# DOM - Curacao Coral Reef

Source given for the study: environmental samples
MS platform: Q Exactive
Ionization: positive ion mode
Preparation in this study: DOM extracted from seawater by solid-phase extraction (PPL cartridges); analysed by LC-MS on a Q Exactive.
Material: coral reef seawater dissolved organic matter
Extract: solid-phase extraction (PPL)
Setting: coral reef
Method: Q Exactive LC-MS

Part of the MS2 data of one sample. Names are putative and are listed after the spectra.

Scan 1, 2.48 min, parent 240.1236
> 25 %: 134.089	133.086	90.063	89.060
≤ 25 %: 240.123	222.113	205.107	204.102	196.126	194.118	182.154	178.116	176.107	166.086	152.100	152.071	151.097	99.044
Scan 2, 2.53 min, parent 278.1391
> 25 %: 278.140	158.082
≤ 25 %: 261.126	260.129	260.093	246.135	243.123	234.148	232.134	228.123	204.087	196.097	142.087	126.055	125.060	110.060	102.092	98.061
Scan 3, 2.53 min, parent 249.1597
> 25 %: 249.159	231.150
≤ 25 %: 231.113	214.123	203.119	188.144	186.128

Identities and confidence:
1 (240.1236): Ion C12H18NO4+, likely [M+H]+ of C12H17NO4; structure open.
Peaks: 240.123 C12H18NO4+ precursor | 222.113 C12H16NO3+ (loss of H2O) | 204.102 C12H14NO2+ (loss of 2 H2O) | 176.107 C11H14NO+ (loss of CH2O2 + H2O) | 166.086 C9H12NO2+ (loss of C3H6O2) | 133.086 C6H13O3+ | 99.044 C5H7O2+ | 89.060 C4H9O2+
2 (278.1391): The ion is C15H20NO4+.
Peaks: 278.140 C15H20NO4+ precursor | 232.134 C14H18NO2+ (loss of CH2O2) | 228.123 C11H18NO4+ (loss of C4H2) | 196.097 C10H14NO3+ (loss of C5H6O) | 158.082 C7H12NO3+ | 142.087 C7H12NO2+ | 126.055 C6H8NO2+ | 125.060 C7H9O2+ | 110.060 C6H8NO+ | 102.092 C5H12NO+ | 98.061 C5H8NO+
3 (249.1597): Best formula C14H20N2O2 as [M+H]+; not identified further.
Peaks: 249.159 C14H21N2O2+ precursor | 231.150 C14H19N2O+ (loss of H2O) | 214.123 C14H16NO+ (loss of H2O + NH3)
